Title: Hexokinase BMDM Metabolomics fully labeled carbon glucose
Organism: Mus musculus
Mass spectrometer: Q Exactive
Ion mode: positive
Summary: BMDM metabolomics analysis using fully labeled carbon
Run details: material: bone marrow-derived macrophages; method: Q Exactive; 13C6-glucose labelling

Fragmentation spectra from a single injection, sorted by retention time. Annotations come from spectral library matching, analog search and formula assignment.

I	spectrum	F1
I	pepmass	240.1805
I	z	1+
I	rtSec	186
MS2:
73.0648	875 = C4H9O+
74.0681	571
89.0597	999 = C4H9O2+
90.0630	612
117.0911	405 = C6H13O2+
118.0943	603
133.0850	114
134.0894	150
Composition C10H26NO5+; not identified further. Another ion of the same compound would help confirm this.

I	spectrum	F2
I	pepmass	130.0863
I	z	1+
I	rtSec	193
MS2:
70.0652	339 = C4H8N+ (loss of C2H4O2)
71.0492	426 = C4H7O+ (loss of C2H5NO)
89.0598	266 = C4H9O2+ (loss of C2H3N)
98.0601	999 = C5H8NO+ (loss of CH4O)
130.0864	452 = precursor
Composition C6H12NO2+; not identified further.

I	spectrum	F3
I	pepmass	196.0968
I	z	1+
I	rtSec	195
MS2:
55.0546	518 = C4H7+
59.0495	528 = C3H7O+
63.0442	63 = C2H7O2+
73.0649	252 = C4H9O+
89.0597	999 = C4H9O2+
103.0755	118 = C5H11O2+ (loss of C5H3NO)
107.0702	316 = C4H11O3+ (loss of C6H3N)
117.0546	50 = C5H9O3+ (loss of C5H5N)
117.0911	183
Tentative composition C10H14NO3+.

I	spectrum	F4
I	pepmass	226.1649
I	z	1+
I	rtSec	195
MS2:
59.0495	297 = C3H7O+
60.0528	130
89.0597	158 = C4H9O2+
90.0631	98
103.0753	165 = C5H11O2+
104.0788	192
114.0914	999
134.0894	52
Composition C9H24NO5+; not identified further. Class: Organooxygen compounds.

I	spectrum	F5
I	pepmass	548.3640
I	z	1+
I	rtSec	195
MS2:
73.0285	65 = C3H5O2+
81.0699	94 = C6H9+
87.0442	141 = C4H7O2+
89.0597	999 = C4H9O2+
99.0805	239 = C6H11O+
133.0860	330 = C6H13O3+
143.1067	49 = C8H15O2+
Ion C24H54NO12+, likely [M+NH4]+ of C24H50O12; structure open. Class: Organooxygen compounds.

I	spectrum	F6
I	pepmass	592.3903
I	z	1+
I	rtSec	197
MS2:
73.0286	47 = C3H5O2+
81.0700	82 = C6H9+
87.0441	157 = C4H7O2+
89.0598	999 = C4H9O2+
99.0805	216 = C6H11O+
133.0860	309 = C6H13O3+
Ion C26H58NO13+, likely [M+NH4]+ of C26H54O13; structure open. Class: Organooxygen compounds.

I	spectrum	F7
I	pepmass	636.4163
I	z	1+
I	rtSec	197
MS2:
73.0285	50 = C3H5O2+
81.0700	78 = C6H9+
87.0442	172 = C4H7O2+
89.0598	999 = C4H9O2+
99.0805	180 = C6H11O+
133.0860	288 = C6H13O3+
184.0731	52
Ion C28H62NO14+, likely [M+NH4]+ of C28H58O14; structure open.

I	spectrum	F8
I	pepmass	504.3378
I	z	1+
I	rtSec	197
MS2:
69.0700	44 = C5H9+
73.0285	62 = C3H5O2+
81.0700	95 = C6H9+
87.0442	139 = C4H7O2+
89.0598	999 = C4H9O2+
99.0441	98 = C5H7O2+
99.0805	250 = C6H11O+
133.0861	277 = C6H13O3+
Ion C22H50NO11+, likely [M+NH4]+ of C22H46O11; structure open.
Ranked candidates for C22H46O11 [M+NH4]+: CCC(CO)(CO)COCCOCCOCCOCCOCCOCCOCCOCCO (in silico) 0.09; CCC(O)COCCOCCOCCOCCOCCOCCOCCOCCOCCO 0.03; something else 0.88

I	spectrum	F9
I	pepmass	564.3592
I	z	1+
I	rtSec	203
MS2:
87.0441	109 = C4H7O2+
89.0598	999 = C4H9O2+
90.0631	196
133.0861	185 = C6H13O3+
134.0897	48
Formula C24H50O13, ion [M+NH4]+. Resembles dodecaethylene glycol (C(COCCOCCOCCOCCOCCOCCO)OCCOCCOCCOCCOCCO) but not peak for peak; possibly an isomer. Class: Organic oxygen compounds / Organooxygen compounds.

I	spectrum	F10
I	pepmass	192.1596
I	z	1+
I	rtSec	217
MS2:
56.0497	43
59.0494	138 = C3H7O+
98.0965	845 = C6H12N+ (loss of C3H10O3)
114.0913	89 = C6H12NO+ (loss of C3H10O2)
116.1070	314 = C6H14NO+ (loss of C3H8O2)
134.1175	48
138.1279	42 = C9H16N+ (loss of 3 H2O)
156.1386	409 = C9H18NO+ (loss of 2 H2O)
174.1491	999 = C9H20NO2+ (loss of H2O)
192.1595	565 = precursor
C9H21NO3, seen as [M+H]+. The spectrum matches Triisopropanolamine, CC(O)CN(CC(C)O)CC(C)O (MSI level 2).

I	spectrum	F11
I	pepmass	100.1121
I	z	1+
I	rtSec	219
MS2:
55.0546	469 = C4H7+ (loss of C2H7N)
58.0290	94
69.0335	56
83.0855	999 = C6H11+ (loss of NH3)
100.1121	245 = precursor
Composition C6H14N+; not identified further. Class: Organonitrogen compounds.

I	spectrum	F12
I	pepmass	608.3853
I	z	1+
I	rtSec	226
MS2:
87.0442	114 = C4H7O2+
89.0598	999 = C4H9O2+ (*CCOCCO)
133.0861	190 = C6H13O3+ (*CCOCCOCCO)
[M+NH4]+ of C26H54O14: HO-PEG13-OH, OCCOCCOCCOCCOCCOCCOCCOCCOCCOCCOCCOCCOCCO. Class: Organooxygen compounds.
Ranked candidates for C26H54O14 [M+NH4]+: HO-PEG13-OH, OCCOCCOCCOCCOCCOCCOCCOCCOCCOCCOCCOCCOCCO 0.97; something else 0.03

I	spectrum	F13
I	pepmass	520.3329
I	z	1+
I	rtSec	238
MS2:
87.0441	92 = C4H7O2+
89.0597	999 = C4H9O2+
90.0631	232
133.0860	193 = C6H13O3+
134.0894	67
[M+NH4]+ of C22H46O12. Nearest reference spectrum undecaethylene glycol, OCCOCCOCCOCCOCCOCCOCCOCCOCCOCCOCCO; the fit is partial, so an isomer is as likely. (Organic oxygen compounds > Organooxygen compounds)

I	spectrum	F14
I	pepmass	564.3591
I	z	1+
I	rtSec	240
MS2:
87.0441	100 = C4H7O2+
89.0597	999 = C4H9O2+ (*CCOCCO)
133.0860	204 = C6H13O3+ (*CCOCCOCCO)
[M+NH4]+ of C24H50O13: dodecaethylene glycol, OCCOCCOCCOCCOCCOCCOCCOCCOCCOCCOCCOCCO. Class: Organooxygen compounds.
Ranked candidates for C24H50O13 [M+NH4]+: dodecaethylene glycol, OCCOCCOCCOCCOCCOCCOCCOCCOCCOCCOCCOCCO 0.95; something else 0.05

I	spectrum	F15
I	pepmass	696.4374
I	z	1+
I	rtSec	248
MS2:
87.0441	186 = C4H7O2+
89.0597	999 = C4H9O2+
133.0860	186 = C6H13O3+
[M+NH4]+ of C30H62O16: HO-PEG15-OH, OCCOCCOCCOCCOCCOCCOCCOCCOCCOCCOCCOCCOCCOCCOCCO, or an isomer much like it. Class: Organooxygen compounds.
Ranked candidates for C30H62O16 [M+NH4]+: HO-PEG15-OH, OCCOCCOCCOCCOCCOCCOCCOCCOCCOCCOCCOCCOCCOCCOCCO 0.44; something else 0.56

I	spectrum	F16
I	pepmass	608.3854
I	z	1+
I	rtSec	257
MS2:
87.0442	134 = C4H7O2+
89.0598	999 = C4H9O2+ (*CCOCCO)
133.0861	192 = C6H13O3+ (*CCOCCOCCO)
[M+NH4]+ of C26H54O14: HO-PEG13-OH, OCCOCCOCCOCCOCCOCCOCCOCCOCCOCCOCCOCCOCCO. Class: Organooxygen compounds.
Ranked candidates for C26H54O14 [M+NH4]+: HO-PEG13-OH, OCCOCCOCCOCCOCCOCCOCCOCCOCCOCCOCCOCCOCCO 0.96; something else 0.04

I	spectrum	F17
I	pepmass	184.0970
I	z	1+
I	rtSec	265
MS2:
56.0499	63 = C3H6N+
59.0494	77 = C3H7O+
79.0539	72 = C6H7+
87.0441	999 = C4H7O2+ (loss of C5H7NO)
89.0597	99 = C4H9O2+ (loss of C5H5NO)
95.0857	72 = C7H11+ (loss of C2H3NO3)
102.0551	117 = C4H8NO2+ (loss of C5H6O)
102.0910	100 = C5H12NO+ (loss of C4H2O2)
121.1012	144
131.0705	235 = C6H11O3+ (loss of C3H3N)
Tentative composition C9H14NO3+.

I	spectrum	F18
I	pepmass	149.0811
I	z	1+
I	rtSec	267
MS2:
59.0494	177 = C3H7O+ (loss of C3H6O3)
73.0647	130 = C4H9O+ (loss of C2H4O3)
86.9077	43
87.0441	999 = C4H7O2+ (loss of C2H6O2)
89.0594	45 = C4H9O2+ (loss of C2H4O2)
Ion C6H13O4+, likely [M+H]+ of C6H12O4; structure open.

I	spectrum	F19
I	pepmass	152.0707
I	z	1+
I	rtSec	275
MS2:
57.0372	41
73.0209	45
89.0599	110
90.0630	245
124.0755	58 = C7H10NO+ (loss of CO)
134.0602	999 = C8H8NO+ (loss of H2O)
152.0708	197 = precursor
Composition C8H10NO2+; not identified further.
Ranked candidates for C8H11NO3 [M+H-H2O]+: pyridoxine, Cc1ncc(CO)c(CO)c1O 0.30; something else 0.70

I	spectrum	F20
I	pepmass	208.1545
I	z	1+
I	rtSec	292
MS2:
59.0495	179 = C3H7O+
59.0606	47
70.0653	352 = C4H8N+
74.0601	140 = C3H8NO+
88.0757	135 = C4H10NO+
96.0809	76 = C6H10N+
132.1019	159 = C6H14NO2+ (loss of C3H8O2)
146.1176	999 = C7H16NO2+ (loss of C2H6O2)
150.1126	157 = C6H16NO3+ (loss of C3H6O)
208.1545	736 = precursor
Composition C9H22NO4+; not identified further.
Ranked candidates for C9H22NO4 [M]+: tris(2-hydroxyethyl)-(2-hydroxypropyl)azanium, CC(O)C[N+](CCO)(CCO)CCO 0.19; something else 0.81

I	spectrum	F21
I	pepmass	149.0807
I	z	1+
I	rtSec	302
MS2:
59.0494	179 = C3H7O+ (loss of C3H6O3)
73.0647	227 = C4H9O+ (loss of C2H4O3)
87.0441	999 = C4H7O2+ (loss of C2H6O2)
149.0821	358 = precursor
Ion C6H13O4+, likely [M+H]+ of C6H12O4; structure open.

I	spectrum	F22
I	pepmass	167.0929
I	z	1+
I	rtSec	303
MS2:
81.0447	624 = C4H5N2+ (loss of C3H6N2O)
122.0713	895 = C6H8N3+ (loss of CH3NO)
139.0979	988 = C6H11N4+ (loss of CO)
167.0928	999 = precursor
Composition C7H11N4O+; not identified further.

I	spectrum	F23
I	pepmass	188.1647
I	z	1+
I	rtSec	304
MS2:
55.0546	54 = C4H7+
70.0653	104 = C4H8N+
83.0855	176 = C6H11+
88.0757	434 = C4H10NO+
106.0863	999 = C4H12NO2+ (loss of C6H10)
188.1646	644 = precursor
Composition C10H22NO2+; not identified further. Class: Organonitrogen compounds.

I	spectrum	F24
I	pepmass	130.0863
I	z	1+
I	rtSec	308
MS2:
58.0655	48 = C3H8N+ (loss of C3H4O2)
60.0447	53 = C2H6NO+ (loss of C4H6O)
61.0398	126
69.0700	70 = C5H9+ (loss of CH3NO2)
75.9165	44
86.0964	999 = C5H12N+ (loss of CO2)
114.0914	125
Composition C6H12NO2+; not identified further.

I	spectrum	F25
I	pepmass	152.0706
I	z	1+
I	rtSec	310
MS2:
89.0597	79
90.0629	103
124.0757	74 = C7H10NO+ (loss of CO)
134.0601	999 = C8H8NO+ (loss of H2O)
152.0705	212 = precursor
Composition C8H10NO2+; not identified further.
Ranked candidates for C8H11NO3 [M+H-H2O]+: pyridoxine, Cc1ncc(CO)c(CO)c1O 0.30; something else 0.70

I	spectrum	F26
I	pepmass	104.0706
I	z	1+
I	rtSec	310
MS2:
58.0654	999 = C3H8N+ (loss of CH2O2)
60.0809	441 = C3H10N+ (loss of CO2)
63.0439	551 = C2H7O2+ (loss of C2H3N)
86.0601	333 = C4H8NO+ (loss of H2O)
104.0707	610 = precursor
Composition C4H10NO2+; not identified further.

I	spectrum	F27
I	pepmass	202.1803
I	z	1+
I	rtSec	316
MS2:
62.0603	341 = C2H8NO+
85.0650	68 = C5H9O+
102.0914	999 = C5H12NO+
123.1173	62 = C9H15+ (loss of C2H9NO2)
184.0756	172
202.1803	799 = precursor
[M+H]+ of 4-Hydroxy-1-(2-hydroxyethyl)-2,2,6,6-tetramethylpiperidine (C11H23NO2); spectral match. CC1(C)CC(O)CC(C)(C)N1CCO

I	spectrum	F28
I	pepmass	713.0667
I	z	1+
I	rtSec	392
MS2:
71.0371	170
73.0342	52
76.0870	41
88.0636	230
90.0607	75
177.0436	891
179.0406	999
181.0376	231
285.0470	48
Not annotated.

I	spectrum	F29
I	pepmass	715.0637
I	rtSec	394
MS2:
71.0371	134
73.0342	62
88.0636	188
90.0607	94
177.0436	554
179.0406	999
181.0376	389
No annotation.

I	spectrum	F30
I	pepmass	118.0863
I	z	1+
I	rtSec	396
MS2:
56.9957	31
57.9511	36
59.0732	80
59.9586	38
72.0808	321 = C4H10N+ (loss of CH2O2)
118.0863	999 = precursor
Composition C5H12NO2+; not identified further. Class: Carboxylic acids and derivatives.

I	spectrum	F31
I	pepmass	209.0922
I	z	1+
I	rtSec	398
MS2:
94.0652	999 = C6H8N+
118.0652	266 = C8H8N+ (loss of C2H5NO3)
120.0444	369 = C7H6NO+ (loss of C3H7NO2)
120.0809	549
121.0844	387
122.0877	380
136.0759	502 = C8H10NO+ (loss of C2H3NO2)
146.0602	884 = C9H8NO+ (loss of CH5NO2)
150.0551	321 = C8H8NO2+ (loss of C2H5NO)
174.0552	439 = C10H8NO2+ (loss of H2O + NH3)
[M+H]+ of C10H12N2O3. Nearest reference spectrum Kynurenine, Nc1ccccc1C(=O)CC(N)C(=O)O; the fit is partial, so an isomer is as likely. Class: Organooxygen compounds.

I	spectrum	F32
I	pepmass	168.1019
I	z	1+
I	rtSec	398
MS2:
89.0598	999
107.0704	51
110.0601	43 = C6H8NO+ (loss of C3H6O)
120.0809	335 = C8H10N+ (loss of CH4O2)
121.0845	93
122.0877	280
130.0864	44 = C6H12NO2+ (loss of C3H2)
150.0556	62
151.0966	165
168.1024	65 = precursor
Composition C9H14NO2+; not identified further.

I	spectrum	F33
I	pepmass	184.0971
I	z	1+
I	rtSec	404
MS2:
70.0652	138 = C4H8N+
93.0700	111 = C7H9+ (loss of C2H5NO3)
95.0856	127 = C7H11+ (loss of C2H3NO3)
96.0806	75 = C6H10N+ (loss of C3H4O3)
120.0812	81 = C8H10N+ (loss of CH2O2 + H2O)
121.1017	97
138.0916	657 = C8H12NO+ (loss of CH2O2)
142.0864	999 = C7H12NO2+ (loss of C2H2O)
166.0862	117 = C9H12NO2+ (loss of H2O)
184.0967	554 = precursor
Ion C9H14NO3+, likely [M+H]+ of C9H13NO3; structure open.

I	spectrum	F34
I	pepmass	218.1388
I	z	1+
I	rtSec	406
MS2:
84.0444	697 = C4H6NO+
85.0284	130 = C4H5O2+
86.0317	69
87.0325	85
90.0550	262 = C3H8NO2+
98.0238	47 = C4H4NO2+
124.0760	47 = C7H10NO+ (loss of C3H10O3)
129.0653	45
130.0500	999 = C5H8NO3+ (loss of C5H12O)
157.0601	62
Composition C10H20NO4+; not identified further. Class: Carboxylic acids and derivatives.

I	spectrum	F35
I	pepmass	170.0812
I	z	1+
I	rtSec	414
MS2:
70.0652	163
96.0808	75 = C6H10N+ (loss of C2H2O3)
124.0758	220 = C7H10NO+ (loss of CH2O2)
134.0602	347 = C8H8NO+ (loss of 2 H2O)
142.0863	100
152.0707	999 = C8H10NO2+ (loss of H2O)
170.0812	289 = precursor
[M+H]+ of pyridoxine (C8H11NO3); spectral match. Cc1ncc(CO)c(CO)c1O. Compound class: Organoheterocyclic compounds / Pyridines and derivatives.

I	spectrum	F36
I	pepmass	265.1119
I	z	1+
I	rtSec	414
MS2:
81.0448	63 = C4H5N2+
86.0965	168 = C5H12N+
122.0714	999 = C6H8N3+
144.0479	234 = C6H10NOS+
Composition C12H17N4OS+; not identified further. Class: Diazines.

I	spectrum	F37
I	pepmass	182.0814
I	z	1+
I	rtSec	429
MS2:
87.0441	106
89.0597	71
91.0543	110 = C7H7+ (loss of C2H5NO3)
103.0390	255
119.0492	310 = C8H7O+ (loss of CH5NO2)
119.0703	83
123.0442	508 = C7H7O2+ (loss of C2H5NO)
136.0758	999 = C8H10NO+ (loss of CH2O2)
147.0440	160 = C9H7O2+ (loss of H2O + NH3)
165.0549	193 = C9H9O3+ (loss of NH3)
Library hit: Tyrosine; C9H11NO3; [M+H]+; NC(Cc1ccc(O)cc1)C(=O)O. Belongs to Carboxylic acids and derivatives.

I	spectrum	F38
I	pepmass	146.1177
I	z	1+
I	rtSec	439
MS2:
62.9293	103
64.9274	72
86.0600	999 = C4H8NO+ (loss of C3H8O)
87.0441	52 = C4H7O2+ (loss of C3H9N)
100.0756	42 = C5H10NO+ (loss of C2H6O)
100.1120	41 = C6H14N+ (loss of CH2O2)
121.9662	188
122.9699	147
123.9644	287
Composition C7H16NO2+; not identified further.
